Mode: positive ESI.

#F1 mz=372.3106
85.0040(2)
85.0278(54) [C4H5O2+]
85.1018(3) [C6H13+]
86.0311(4)
104.0061(2)
144.0988(2)
146.0627(2)
152.0038(2)
155.1078(2)
163.1486(3) [C12H19+]
187.9531(2)
211.2014(3)
239.1453(3)
245.0758(3)
283.1129(2)
313.2434(13)
315.1988(2)
315.2423(2)
316.0934(2)
340.1534(2)
367.6510(2)
372.3101(100) [C21H42NO4+ (precursor)]
ID: Ion formula C21H42NO4+; adduct and structure open. Class: Fatty Acyls. (p = 0.99). tR 404 s.

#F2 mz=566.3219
86.0959(8) [C5H12N+]
91.0538(1)
104.1071(6) [C5H14NO+]
107.0838(1)
119.0855(2)
124.9995(10)
133.0997(1)
146.9823(23) [C2H5NaO4P+]
184.0732(100)
185.0769(8)
240.0998(2)
343.1894(1)
361.2746(5)
362.2766(1)
383.2558(4)
507.2485(14) [C25H41NaO7P+ loss of C3H9N]
508.2516(4)
563.3112(7)
563.8171(4)
564.3138(2)
564.8084(1)
566.3229(50) [C28H50NNaO7P+ (precursor)]
ID: Ion formula C28H50NNaO7P+; adduct and structure open. Class: Glycerophospholipids. (p = 1.00). tR 414 s.

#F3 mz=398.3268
85.0275(33) [C4H5O2+]
86.0311(3)
95.0854(3) [C7H11+]
144.0976(3)
149.0593(2) [C9H9O2+]
163.1103(2)
163.1483(4) [C12H19+]
166.0661(2)
182.1758(2)
211.0043(2)
237.2227(2)
267.1200(4)
321.2157(2)
339.2305(3)
339.2562(4)
354.1607(2)
354.2041(2)
356.1344(2)
357.2206(3)
379.3090(2)
381.2431(2)
398.3270(100) [C23H44NO4+ (precursor)]
ID: Ion formula C23H44NO4+; adduct and structure open. Class: Fatty Acyls. (p = 0.95). tR 425 s.

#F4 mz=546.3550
86.0960(2)
104.1062(3)
124.9991(6) [C2H6O4P+]
184.0733(100) [C5H15NO4P+]
185.0766(6)
528.3479(2)
544.3387(5)
546.3560(40) [C28H53NO7P+ (precursor)]
ID: LPC 20:3, C28H52NO7P, [M+H]+; lysophosphatidylcholine by its class-specific fragments. Double-bond position and branching are not determined. tR 431 s.

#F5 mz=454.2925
85.1003(2)
99.1152(1)
109.1038(2)
110.1072(1)
142.0276(1)
147.1091(1)
162.1292(1)
184.0661(1)
207.1495(1)
216.0627(3)
257.2485(1)
275.2023(1)
282.2800(16)
283.2807(5)
313.1616(2)
313.2749(100)
314.2790(20)
315.2845(1)
393.2404(4) [C19H38O6P+ loss of C2H7NO]
436.2818(22) [C21H43NO6P+ loss of H2O]
437.2872(7)
454.2939(47) [C21H45NO7P+ (precursor)]
ID: lysophosphatidylethanolamine; LPE 16:0; C21H44NO7P; [M+H]+. The spectrum gives chain length, not branching or attachment site. tR 432 s.

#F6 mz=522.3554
86.0962(3)
104.1067(1)
124.9995(8) [C2H6O4P+]
184.0732(100) [C5H15NO4P+]
185.0774(7)
504.3445(1)
519.3234(2)
520.3367(2)
522.3561(29) [C26H53NO7P+ (precursor)]
ID: Ion formula C26H53NO7P+; adduct and structure open. Class: Glycerophospholipids. (p = 1.00). tR 441 s.

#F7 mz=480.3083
81.0707(1)
125.0004(1)
155.0129(2)
173.0218(2)
198.0537(3)
216.0639(3)
265.2535(2)
266.2489(1)
308.2946(11) [C20H38NO+]
309.3020(2)
339.2901(100)
340.2932(27)
341.3017(2)
419.2574(7)
420.2632(2)
437.2656(2)
462.2998(30)
463.3014(9)
464.3024(3)
477.3210(6)
478.3202(3)
480.3094(84) [C23H47NO7P+ (precursor)]
ID: Fragments are those of a lysophosphatidylethanolamine. Mass fits LPE 18:1, C23H46NO7P, as [M+H]+. tR 447 s.

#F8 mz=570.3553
86.0969(7) [C5H12N+]
104.1066(40) [C5H14NO+]
105.1127(2)
125.0000(13) [C2H6O4P+]
149.1316(1)
166.0641(2)
184.0731(100) [C5H15NO4P+]
185.0740(2)
186.0781(2)
258.1115(3)
552.3451(7) [C30H51NO6P+ loss of H2O]
553.3452(1)
570.3573(97) [C30H53NO7P+ (precursor)]
ID: Level 3: LPC 22:5 | C30H52NO7P | [M+H]+. tR 449 s.

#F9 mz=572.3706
86.0977(10)
104.1070(5) [C5H14NO+]
121.0645(1)
124.9994(9) [C2H6O4P+]
133.0878(1)
157.0867(1)
183.9769(2)
184.0736(100) [C5H15NO4P+]
185.0750(7)
233.1891(2)
248.9446(1)
319.9342(1)
321.1204(1)
440.2568(1)
447.2365(2)
481.2481(2)
544.3431(2)
554.3410(2)
555.3604(2)
559.3798(1)
570.3590(7)
572.3695(35) [C30H55NO7P+ (precursor)]
ID: Lipid: LPC 22:4 (C30H54NO7P, [M+H]+). The chain is known only by its carbons and double bonds. tR 455 s.

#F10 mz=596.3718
83.0827(7)
104.1080(26)
119.0935(7)
121.0996(9)
181.1103(7)
184.0739(100) [C5H15NO4P+]
185.0743(8)
299.1378(7)
310.8708(7)
328.2204(8)
400.1150(8)
415.6531(7)
429.3132(9)
431.7759(7)
485.7607(11)
508.7595(8)
511.2816(7) [C27H44O7P+ loss of C5H11N]
537.6149(7)
557.8152(7)
594.2945(8)
594.3561(9)
596.3693(40) [C32H55NO7P+ (precursor)]
ID: Level 3: LPC 24:6 | C32H54NO7P | [M+H]+. tR 458 s.

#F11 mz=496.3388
86.0878(3)
104.1071(29) [C5H14NO+]
105.1102(3)
118.9239(3)
124.9974(3)
184.0733(100) [C5H15NO4P+]
200.0144(3)
259.1061(4)
284.1648(3)
313.2775(4)
322.0625(3)
343.1867(3)
421.0333(3)
435.2852(3)
457.8242(3)
462.3339(3)
473.1759(3)
476.2519(3)
478.3339(7)
493.3108(16)
494.3184(19)
496.3387(91) [C24H51NO7P+ (precursor)]
ID: LPC 16:0, C24H50NO7P, [M+H]+; lysophosphatidylcholine by its class-specific fragments. The spectrum gives chain length, not branching or attachment site. tR 461 s.

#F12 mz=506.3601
86.0965(8) [C5H12N+]
87.1006(2)
103.8761(2)
104.1065(58) [C5H14NO+]
124.9997(22) [C2H6O4P+]
133.1027(2)
147.1210(2)
166.0623(5) [C5H13NO3P+]
181.0262(6) [C5H10O5P+]
184.0725(58) [C5H15NO4P+]
193.0830(2)
221.1891(2) [C15H25O+]
240.0967(7)
312.2751(2)
327.2929(2)
336.2574(2)
337.2210(2)
454.7389(2)
463.2937(2)
503.3222(2)
504.3058(2)
506.3599(100) [C26H53NO6P+ (precursor)]
ID: [M+H]+ of LPC O-18:2, C26H52NO6P. (p = 0.92). tR 468 s.

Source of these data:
Organism or sample type: Homo sapiens
MS platform: maXis 4G
Preparation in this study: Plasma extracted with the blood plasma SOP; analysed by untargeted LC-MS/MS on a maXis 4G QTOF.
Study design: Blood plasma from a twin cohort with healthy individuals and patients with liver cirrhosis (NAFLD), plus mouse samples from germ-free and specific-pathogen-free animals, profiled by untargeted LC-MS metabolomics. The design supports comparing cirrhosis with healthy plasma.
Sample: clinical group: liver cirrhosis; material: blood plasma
Project: Nobel twin study blood plasma
